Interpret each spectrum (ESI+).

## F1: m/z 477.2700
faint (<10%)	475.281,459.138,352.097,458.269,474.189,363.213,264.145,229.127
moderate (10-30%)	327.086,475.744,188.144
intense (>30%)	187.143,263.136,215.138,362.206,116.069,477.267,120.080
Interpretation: C24H37N4O6+; most likely C24H36N4O6 as [M+H]+. No structure assigned. Estimated probability 0.95. RT 3.1 min.
Peak formulas, by exact mass: 116.069 = C5H10NO2+; 120.080 = C8H10N+; 187.143 = C9H19N2O2+; 215.138 = C10H19N2O3+; 229.127 = C9H17N4O3+; 263.136 = C14H19N2O3+; 362.206 = C19H28N3O4+; 477.267 = C24H37N4O6+ (precursor)
Ranked candidates for C24H36N4O6 [M+H]+: CCC(C)C(NC(=O)C(N)C(C)O)C(=O)NC(Cc1ccccc1)C(=O)N1CCCC1C(=O)O (in silico), p=0.11; CC(C)CC(NC(=O)C(N)C(C)O)C(=O)NC(Cc1ccccc1)C(=O)N1CCCC1C(=O)O (in silico), p=0.06; none of these, p=0.83

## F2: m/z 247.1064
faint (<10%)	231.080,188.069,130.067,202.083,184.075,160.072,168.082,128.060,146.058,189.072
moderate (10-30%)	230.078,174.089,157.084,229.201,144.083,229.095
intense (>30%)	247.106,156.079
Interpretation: C13H15N2O3+; most likely C13H14N2O3 as [M+H]+. No structure assigned. Estimated probability 0.92. RT 2.0 min.
Peak formulas, by exact mass: 146.058 = C9H8NO+; 156.079 = C11H10N+ loss of C2H5NO3; 184.075 = C12H10NO+ loss of CH5NO2; 188.069 = C11H10NO2+ loss of C2H5NO; 202.083 = C12H12NO2+ loss of CH3NO; 229.095 = C13H13N2O2+ loss of H2O; 230.078 = C13H12NO3+ loss of NH3; 247.106 = C13H15N2O3+ (precursor)
Ranked candidates for C13H14N2O3 [M+H]+: O=C(O)C1Cc2c([nH]c3ccccc23)C(CO)N1, p=0.43; 2-amino-5-(1H-indol-3-yl)-4-oxopentanoic acid, NC(CC(=O)Cc1c[nH]c2ccccc12)C(=O)O, p=0.04; none of these, p=0.53

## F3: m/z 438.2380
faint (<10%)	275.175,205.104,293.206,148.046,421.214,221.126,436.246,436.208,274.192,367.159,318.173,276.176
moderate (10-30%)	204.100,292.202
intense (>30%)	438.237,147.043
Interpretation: Formula C25H31N3O4, ion [M+H]+. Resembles Dicoumaroyl Spermidine (C(=CC(=O)NCCCCNCCCNC(=O)C=Cc1ccc(O)cc1)c1ccc(O)cc1) but not peak for peak; possibly an isomer. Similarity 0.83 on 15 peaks. RT 2.9 min.
Peak formulas, by exact mass: 147.043 = C9H7O2+; 204.100 = C12H14NO2+; 221.126 = C12H17N2O2+; 275.175 = C16H23N2O2+; 438.237 = C25H32N3O4+ (precursor)

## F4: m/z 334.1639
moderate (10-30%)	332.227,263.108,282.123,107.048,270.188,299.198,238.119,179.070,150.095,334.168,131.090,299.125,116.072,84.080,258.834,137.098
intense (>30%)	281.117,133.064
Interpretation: Ion formula C18H24NO5+; adduct and structure open. Estimated probability 0.98. RT 3.3 min.
Peak formulas, by exact mass: 84.080 = C5H10N+; 107.048 = C7H7O+; 133.064 = C9H9O+; 179.070 = C10H11O3+; 238.119 = C13H18O4+•; 281.117 = C18H17O3+ loss of 2 H2O + NH3; 282.123 = C18H18O3+•; 299.125 = C18H19O4+ loss of H2O + NH3

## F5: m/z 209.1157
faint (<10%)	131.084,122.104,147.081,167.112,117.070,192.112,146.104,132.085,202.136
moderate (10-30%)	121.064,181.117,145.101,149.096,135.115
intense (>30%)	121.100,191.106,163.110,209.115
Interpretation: Ion formula C12H17O3+; adduct and structure open. Estimated probability 1.00. RT 2.6 min.
Peak formulas, by exact mass: 117.070 = C9H9+ loss of C3H8O3; 121.064 = C8H9O+ loss of C4H8O2; 121.100 = C9H13+ loss of C3H4O3; 131.084 = C10H11+ loss of C2H6O3; 135.115 = C10H15+ loss of C2H2O3; 145.101 = C11H13+ loss of CH2O2 + H2O; 147.081 = C10H11O+ loss of C2H6O2; 149.096 = C10H13O+ loss of C2H4O2; 163.110 = C11H15O+ loss of CH2O2; 191.106 = C12H15O2+ loss of H2O; 209.115 = C12H17O3+ (precursor)

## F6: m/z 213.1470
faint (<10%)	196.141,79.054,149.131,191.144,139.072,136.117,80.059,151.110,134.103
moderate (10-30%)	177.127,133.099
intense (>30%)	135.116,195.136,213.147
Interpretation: C12H21O3+; most likely C12H20O3 as [M+H]+. No structure assigned. Estimated probability 0.93. RT 2.7 min.
Peak formulas, by exact mass: 79.054 = C6H7+; 135.116 = C10H15+ loss of C2H6O3; 149.131 = C11H17+ loss of CH2O2 + H2O; 177.127 = C12H17O+ loss of 2 H2O; 195.136 = C12H19O2+ loss of H2O; 213.147 = C12H21O3+ (precursor)
Ranked candidates for C12H20O3 [M+H]+: cucurbic acid, CCC=CCC1C(O)CCC1CC(=O)O, p=0.49; CCC=CCC1CCC(O)C1CC(=O)O, p=0.04; CCCCCC12OC(=O)CC1CCC2O, p=0.03; none of these, p=0.44

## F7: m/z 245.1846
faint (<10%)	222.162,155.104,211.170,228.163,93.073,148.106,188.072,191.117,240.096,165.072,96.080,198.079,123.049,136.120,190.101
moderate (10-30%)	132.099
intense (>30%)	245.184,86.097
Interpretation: C12H25N2O3+; most likely C12H24N2O3 as [M+H]+. No structure assigned. Likely class: Carboxylic acids and derivatives. Estimated probability 0.92. RT 2.3 min.
Peak formulas, by exact mass: 86.097 = C5H12N+; 96.080 = C6H10N+; 245.184 = C12H25N2O3+ (precursor)
Ranked candidates for C12H24N2O3 [M+H]+: Leucylleucine, CC(C)CC(N)C(=O)NC(CC(C)C)C(=O)O, p=0.07; H-Leu-Ile-OH, CCC(C)C(NC(=O)C(N)CC(C)C)C(=O)O, p=0.05; none of these, p=0.88

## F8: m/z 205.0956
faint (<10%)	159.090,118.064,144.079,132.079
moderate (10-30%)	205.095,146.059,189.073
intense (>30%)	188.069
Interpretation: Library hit: Tryptophan; C11H12N2O2; [M+H]+; c12ccccc1[nH]cc2CC(N)C(=O)O. Could also be O=C(O)CNCc1c[nH]c2ccccc12. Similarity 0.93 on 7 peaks. RT 1.8 min.
Peak formulas, by exact mass: 118.064 = C8H8N+ loss of C3H5NO2; 132.079 = C9H10N+ loss of C2H3NO2; 144.079 = C10H10N+ loss of CH3NO2; 146.059 = C9H8NO+ loss of C2H5NO; 159.090 = C10H11N2+ loss of CH2O2; 188.069 = C11H10NO2+ loss of NH3; 205.095 = C11H13N2O2+ (precursor)

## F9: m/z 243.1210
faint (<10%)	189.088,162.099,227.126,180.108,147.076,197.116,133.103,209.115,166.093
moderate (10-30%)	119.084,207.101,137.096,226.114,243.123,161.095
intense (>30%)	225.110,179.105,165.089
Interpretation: Level 3: related to the [M+H]+ ion of 6-Acetoxy-piliformic-acid, CC(=O)OCCCCCC=C(C(=O)O)C(C)C(=O)O, with -CH2O (-30.0106 Da). (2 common, 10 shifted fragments) Likely C12H18O5, observed as [M+H]+. Treat the relationship as a lead only. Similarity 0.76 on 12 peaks. RT 2.7 min.
Peak formulas, by exact mass: 119.084 = C9H11+; 137.096 = C9H13O+; 165.089 = C10H13O2+ loss of C2H6O3; 179.105 = C11H15O2+ loss of CH2O2 + H2O; 197.116 = C11H17O3+ loss of CH2O2; 225.110 = C12H17O4+ loss of H2O; 243.123 = C12H19O5+ (precursor)

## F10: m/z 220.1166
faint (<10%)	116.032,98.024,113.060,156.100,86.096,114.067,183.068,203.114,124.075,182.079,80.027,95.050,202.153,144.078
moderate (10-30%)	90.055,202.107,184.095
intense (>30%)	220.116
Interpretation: Level 3: C9H17NO5 | [M+H]+ | pantothenic acid or isomer | CC(C)(CO)C(O)C(=O)NCCC(=O)O. Compound class: Organooxygen compounds. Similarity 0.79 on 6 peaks. RT 1.7 min.
Peak formulas, by exact mass: 90.055 = C3H8NO2+; 98.024 = C4H4NO2+; 116.032 = C4H6NO3+; 124.075 = C7H10NO+ loss of C2H8O4; 184.095 = C9H14NO3+ loss of 2 H2O; 202.107 = C9H16NO4+ loss of H2O; 220.116 = C9H18NO5+ (precursor)

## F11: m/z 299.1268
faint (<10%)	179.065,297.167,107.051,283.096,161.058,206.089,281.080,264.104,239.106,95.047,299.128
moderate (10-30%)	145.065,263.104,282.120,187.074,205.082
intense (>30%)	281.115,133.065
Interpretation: C18H18O4, [M+H]+: Enterolactone or an isomer (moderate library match). O=C1OCC(Cc2cccc(O)c2)C1Cc1cccc(O)c1. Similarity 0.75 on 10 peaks. RT 3.3 min.
Peak formulas, by exact mass: 133.065 = C9H9O+; 145.065 = C10H9O+; 161.058 = C10H9O2+; 187.074 = C12H11O2+; 239.106 = C16H15O2+ loss of C2H4O2; 263.104 = C18H15O2+ loss of 2 H2O; 281.115 = C18H17O3+ loss of H2O; 299.128 = C18H19O4+ (precursor)

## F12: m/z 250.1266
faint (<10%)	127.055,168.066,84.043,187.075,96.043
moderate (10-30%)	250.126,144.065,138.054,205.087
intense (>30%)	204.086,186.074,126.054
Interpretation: Ion formula C10H20NO6+; adduct and structure open. Likely class: Organooxygen compounds. Estimated probability 1.00. RT 1.5 min.
Peak formulas, by exact mass: 84.043 = C4H6NO+; 126.054 = C6H8NO2+; 138.054 = C7H8NO2+; 144.065 = C6H10NO3+; 186.074 = C8H12NO4+ loss of C2H8O2; 204.086 = C8H14NO5+ loss of C2H6O; 250.126 = C10H20NO6+ (precursor)

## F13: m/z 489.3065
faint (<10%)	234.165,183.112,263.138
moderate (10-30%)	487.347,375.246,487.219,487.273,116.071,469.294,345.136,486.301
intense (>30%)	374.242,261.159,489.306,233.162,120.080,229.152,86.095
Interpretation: C26H41N4O5+; most likely C26H40N4O5 as [M+H]+. No structure assigned. Likely class: Polypeptides. Estimated probability 0.95. RT 3.6 min.
Peak formulas, by exact mass: 86.095 = C5H12N+; 116.071 = C5H10NO2+; 120.080 = C8H10N+; 183.112 = C9H15N2O2+; 229.152 = C11H21N2O3+; 233.162 = C14H21N2O+; 261.159 = C15H21N2O2+; 263.138 = C14H19N2O3+; 374.242 = C21H32N3O3+; 489.306 = C26H41N4O5+ (precursor)

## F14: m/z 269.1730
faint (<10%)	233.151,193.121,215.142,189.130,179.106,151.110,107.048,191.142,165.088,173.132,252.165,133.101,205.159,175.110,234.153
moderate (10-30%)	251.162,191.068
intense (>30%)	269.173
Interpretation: C15H25O4+; most likely C15H24O4 as [M+H]+. No structure assigned. Estimated probability 0.95. RT 2.4 min.
Peak formulas, by exact mass: 107.048 = C7H7O+; 133.101 = C10H13+; 151.110 = C10H15O+; 173.132 = C13H17+ loss of C2H8O4; 175.110 = C12H15O+ loss of C3H10O3; 179.106 = C11H15O2+ loss of C4H10O2; 191.142 = C13H19O+ loss of C2H6O3; 193.121 = C12H17O2+ loss of C3H8O2; 215.142 = C15H19O+ loss of 3 H2O; 233.151 = C15H21O2+ loss of 2 H2O; 251.162 = C15H23O3+ loss of H2O; 269.173 = C15H25O4+ (precursor)

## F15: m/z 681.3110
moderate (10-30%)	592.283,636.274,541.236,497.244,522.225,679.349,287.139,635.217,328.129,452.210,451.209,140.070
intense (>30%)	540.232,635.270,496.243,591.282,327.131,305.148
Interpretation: Unassigned. RT 3.3 min.

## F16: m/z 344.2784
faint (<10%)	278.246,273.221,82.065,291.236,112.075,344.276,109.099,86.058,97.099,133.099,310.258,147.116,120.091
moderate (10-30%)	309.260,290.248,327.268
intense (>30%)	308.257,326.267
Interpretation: Ion formula C19H38NO4+; adduct and structure open. Estimated probability 1.00. RT 4.1 min.
Peak formulas, by exact mass: 82.065 = C5H8N+; 86.058 = C4H8NO+; 109.099 = C8H13+; 112.075 = C6H10NO+; 147.116 = C11H15+; 273.221 = C19H29O+ loss of H9NO3; 278.246 = C18H32NO+ loss of CH6O3; 290.248 = C19H32NO+ loss of 3 H2O; 308.257 = C19H34NO2+ loss of 2 H2O; 326.267 = C19H36NO3+ loss of H2O; 344.276 = C19H38NO4+ (precursor)

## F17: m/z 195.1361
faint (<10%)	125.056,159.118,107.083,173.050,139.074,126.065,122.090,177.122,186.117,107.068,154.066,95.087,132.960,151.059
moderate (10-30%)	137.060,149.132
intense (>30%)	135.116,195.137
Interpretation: Ion formula C12H19O2+; adduct and structure open. Estimated probability 0.99. RT 2.7 min.
Peak formulas, by exact mass: 135.116 = C10H15+ loss of C2H4O2; 137.060 = C8H9O2+ loss of C4H10; 139.074 = C8H11O2+ loss of C4H8; 149.132 = C11H17+ loss of CH2O2; 195.137 = C12H19O2+ (precursor)
Ranked candidates for C12H18O2 [M+H]+: C=C(C)C1CC=C(C)C(OC(C)=O)C1, p=0.25; (4-prop-1-en-2-ylcyclohexen-1-yl)methyl acetate, C=C(C)C1CC=C(COC(C)=O)CC1, p=0.04; none of these, p=0.71

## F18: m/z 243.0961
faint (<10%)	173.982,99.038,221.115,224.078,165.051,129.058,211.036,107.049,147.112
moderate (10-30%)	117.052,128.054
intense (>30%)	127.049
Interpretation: C10H15N2O5+; most likely C10H14N2O5 as [M+H]+. No structure assigned. Estimated probability 0.93. RT 1.6 min.
Peak formulas, by exact mass: 127.049 = C5H7N2O2+
Ranked candidates for C10H14N2O5 [M+H]+: Thymidine, Cc1cn(C2CC(O)C(CO)O2)c(=O)[nH]c1=O, p=0.26; Cc1cn(C2OCC(O)C2CO)c(=O)nc1O, p=0.06; none of these, p=0.68

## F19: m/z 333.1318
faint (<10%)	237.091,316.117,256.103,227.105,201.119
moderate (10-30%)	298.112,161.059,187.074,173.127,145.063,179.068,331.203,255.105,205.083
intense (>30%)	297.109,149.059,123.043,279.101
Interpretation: Ion formula C18H21O6+; adduct and structure open. Estimated probability 1.00. RT 2.6 min.
Peak formulas, by exact mass: 123.043 = C7H7O2+; 145.063 = C10H9O+; 149.059 = C9H9O2+; 161.059 = C10H9O2+; 179.068 = C10H11O3+; 187.074 = C12H11O2+; 205.083 = C12H13O3+; 227.105 = C15H15O2+; 237.091 = C16H13O2+ loss of C2H8O4; 279.101 = C18H15O3+ loss of 3 H2O; 297.109 = C18H17O4+ loss of 2 H2O

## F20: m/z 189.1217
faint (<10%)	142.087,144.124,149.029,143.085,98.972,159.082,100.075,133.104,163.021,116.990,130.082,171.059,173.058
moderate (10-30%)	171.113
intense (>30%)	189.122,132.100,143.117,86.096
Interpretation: C8H17N2O3+; most likely C8H16N2O3 as [M+H]+. No structure assigned. Likely class: Carboxylic acids and derivatives. Estimated probability 0.95. RT 1.5 min.
Peak formulas, by exact mass: 86.096 = C5H12N+; 100.075 = C5H10NO+ loss of C3H7NO2; 132.100 = C6H14NO2+ loss of C2H3NO; 143.117 = C7H15N2O+ loss of CH2O2; 171.113 = C8H15N2O2+ loss of H2O; 189.122 = C8H17N2O3+ (precursor)
Ranked candidates for C8H16N2O3 [M+H]+: Gly-Ile, CCC(C)C(NC(=O)CN)C(=O)O, p=0.17; none of these, p=0.83

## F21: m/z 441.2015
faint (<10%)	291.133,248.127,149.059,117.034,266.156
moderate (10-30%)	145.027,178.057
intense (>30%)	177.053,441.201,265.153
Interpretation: Level 2: Diferuloyl putrescine | C24H28N2O6 | [M+H]+ | COc1cc(C=CC(=O)NCCCCNC(=O)C=Cc2ccc(O)c(OC)c2)ccc1O. Belongs to Phenols. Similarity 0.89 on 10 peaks. RT 3.9 min.
Peak formulas, by exact mass: 117.034 = C8H5O+; 145.027 = C9H5O2+; 149.059 = C9H9O2+ from *C=Cc1ccc(O)c(OC)c1; 177.053 = C10H9O3+ feruloyl acylium; 248.127 = C14H18NO3+ from *CCCCNC(=O)C=Cc1ccc(O)c(OC)c1; 265.153 = C14H21N2O3+ from *NCCCCNC(=O)C=Cc1ccc(O)c(OC)c1; 441.201 = C24H29N2O6+ (precursor)

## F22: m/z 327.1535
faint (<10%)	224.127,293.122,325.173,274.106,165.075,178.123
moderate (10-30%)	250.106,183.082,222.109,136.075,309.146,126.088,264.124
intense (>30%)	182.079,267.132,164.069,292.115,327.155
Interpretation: Ion formula C15H23N2O6+; adduct and structure open. Estimated probability 0.99. RT 2.8 min.
Peak formulas, by exact mass: 136.075 = C8H10NO+; 164.069 = C9H10NO2+; 182.079 = C9H12NO3+; 222.109 = C12H16NO3+; 224.127 = C12H18NO3+; 250.106 = C13H16NO4+ loss of C2H7NO2; 267.132 = C13H19N2O4+ loss of C2H4O2; 274.106 = C15H16NO4+ loss of 2 H2O + NH3; 292.115 = C15H18NO5+ loss of H2O + NH3; 327.155 = C15H23N2O6+ (precursor)

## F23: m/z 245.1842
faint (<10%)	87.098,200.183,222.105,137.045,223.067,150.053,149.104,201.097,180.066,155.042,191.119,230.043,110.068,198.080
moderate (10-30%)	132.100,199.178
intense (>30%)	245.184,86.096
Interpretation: C12H25N2O3+; most likely C12H24N2O3 as [M+H]+. No structure assigned. Likely class: Carboxylic acids and derivatives. Estimated probability 0.92. RT 2.3 min.
Peak formulas, by exact mass: 86.096 = C5H12N+; 199.178 = C11H23N2O+ loss of CH2O2; 245.184 = C12H25N2O3+ (precursor)
Ranked candidates for C12H24N2O3 [M+H]+: Leucylleucine, CC(C)CC(N)C(=O)NC(CC(C)C)C(=O)O, p=0.26; H-Leu-Ile-OH, CCC(C)C(NC(=O)C(N)CC(C)C)C(=O)O, p=0.13; H-Ile-Leu-OH, CCC(C)C(N)C(=O)NC(CC(C)C)C(=O)O, p=0.06; 2-(2-aminohexanoylamino)-4-methylpentanoic acid, CCCCC(N)C(=O)NC(CC(C)C)C(=O)O, p=0.04; none of these, p=0.51

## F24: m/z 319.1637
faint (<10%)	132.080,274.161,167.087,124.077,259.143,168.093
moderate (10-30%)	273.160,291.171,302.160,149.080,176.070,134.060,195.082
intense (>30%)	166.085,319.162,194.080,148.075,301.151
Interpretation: C17H23N2O4+; most likely C17H22N2O4 as [M+H]+. No structure assigned. Estimated probability 0.95. RT 3.6 min.
Peak formulas, by exact mass: 132.080 = C9H10N+; 134.060 = C8H8NO+; 148.075 = C9H10NO+; 166.085 = C9H12NO2+; 176.070 = C10H10NO2+; 194.080 = C10H12NO3+; 259.143 = C15H19N2O2+ loss of C2H4O2; 273.160 = C16H21N2O2+ loss of CH2O2; 291.171 = C16H23N2O3+ loss of CO; 301.151 = C17H21N2O3+ loss of H2O; 302.160 = C17H22N2O3+•; 319.162 = C17H23N2O4+ (precursor)

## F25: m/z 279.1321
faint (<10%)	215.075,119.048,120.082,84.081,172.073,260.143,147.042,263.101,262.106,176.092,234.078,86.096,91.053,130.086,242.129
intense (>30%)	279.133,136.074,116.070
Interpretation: [M+H]+ of C14H18N2O4. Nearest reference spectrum tyrosyl-proline, NC(Cc1ccc(O)cc1)C(=O)N1CCCC1C(=O)O; the fit is partial, so an isomer is as likely. Compound class: Carboxylic acids and derivatives. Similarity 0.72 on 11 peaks. RT 1.8 min.
Peak formulas, by exact mass: 84.081 = C5H10N+; 86.096 = C5H12N+; 91.053 = C7H7+; 116.070 = C5H10NO2+; 119.048 = C8H7O+; 136.074 = C8H10NO+; 147.042 = C9H7O2+; 262.106 = C14H16NO4+ loss of NH3; 279.133 = C14H19N2O4+ (precursor)

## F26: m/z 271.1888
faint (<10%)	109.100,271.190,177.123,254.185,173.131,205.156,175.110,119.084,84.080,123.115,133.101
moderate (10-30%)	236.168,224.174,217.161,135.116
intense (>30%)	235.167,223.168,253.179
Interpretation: C15H27O4+; most likely C15H26O4 as [M+H]+. No structure assigned. Estimated probability 0.80. RT 2.6 min.
Peak formulas, by exact mass: 109.100 = C8H13+; 119.084 = C9H11+; 123.115 = C9H15+; 133.101 = C10H13+; 135.116 = C10H15+; 173.131 = C13H17+ loss of C2H10O4; 175.110 = C12H15O+ loss of C3H12O3; 223.168 = C14H23O2+ loss of CH4O2; 235.167 = C15H23O2+ loss of 2 H2O; 253.179 = C15H25O3+ loss of H2O; 271.190 = C15H27O4+ (precursor)

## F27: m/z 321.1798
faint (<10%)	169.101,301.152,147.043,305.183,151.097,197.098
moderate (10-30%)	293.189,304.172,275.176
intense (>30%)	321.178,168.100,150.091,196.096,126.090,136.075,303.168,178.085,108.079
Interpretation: C17H25N2O4+; most likely C17H24N2O4 as [M+H]+. No structure assigned. Estimated probability 0.88. RT 3.8 min.
Peak formulas, by exact mass: 108.079 = C7H10N+; 126.090 = C7H12NO+; 136.075 = C8H10NO+; 147.043 = C9H7O2+; 150.091 = C9H12NO+; 168.100 = C9H14NO2+; 178.085 = C10H12NO2+; 196.096 = C10H14NO3+; 303.168 = C17H23N2O3+ loss of H2O; 321.178 = C17H25N2O4+ (precursor)

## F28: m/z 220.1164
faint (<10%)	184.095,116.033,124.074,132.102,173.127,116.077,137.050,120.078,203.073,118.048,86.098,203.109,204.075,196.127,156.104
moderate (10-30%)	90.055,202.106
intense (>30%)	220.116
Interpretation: Ion formula C9H18NO5+; adduct and structure open. Estimated probability 1.00. RT 1.7 min.
Peak formulas, by exact mass: 90.055 = C3H8NO2+; 116.033 = C4H6NO3+; 118.048 = C4H8NO3+; 124.074 = C7H10NO+ loss of C2H8O4; 132.102 = C6H14NO2+ loss of C3H4O3; 184.095 = C9H14NO3+ loss of 2 H2O; 202.106 = C9H16NO4+ loss of H2O; 220.116 = C9H18NO5+ (precursor)

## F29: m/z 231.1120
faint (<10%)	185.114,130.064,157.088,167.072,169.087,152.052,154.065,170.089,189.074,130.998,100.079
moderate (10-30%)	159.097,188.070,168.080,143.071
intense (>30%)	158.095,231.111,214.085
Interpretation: [M+H]+ of C13H14N2O2. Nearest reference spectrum Tetrahydroharman-3-carboxylic acid, CC1NC(C(=O)O)Cc2c1[nH]c1ccccc21; the fit is partial, so an isomer is as likely. Compound class: Alkaloids and derivatives / Harmala alkaloids. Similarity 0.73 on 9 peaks. RT 2.2 min.
Peak formulas, by exact mass: 130.064 = C9H8N+; 143.071 = C10H9N+•; 158.095 = C11H12N+ loss of C2H3NO2; 168.080 = C12H10N+ loss of CH5NO2; 188.070 = C11H10NO2+ loss of C2H5N; 214.085 = C13H12NO2+ loss of NH3; 231.111 = C13H15N2O2+ (precursor)

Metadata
Organism: Mus musculus
MS platform: maXis
Run details: genotype: wild type; extract: ethanol-water (9:1); strain: C57Bl/6; treatment: normal chow diet; antibiotics: none; time: 6 months; material: feces; method: reverse phase C18, ESI positive, maXis Impact HD
Dataset: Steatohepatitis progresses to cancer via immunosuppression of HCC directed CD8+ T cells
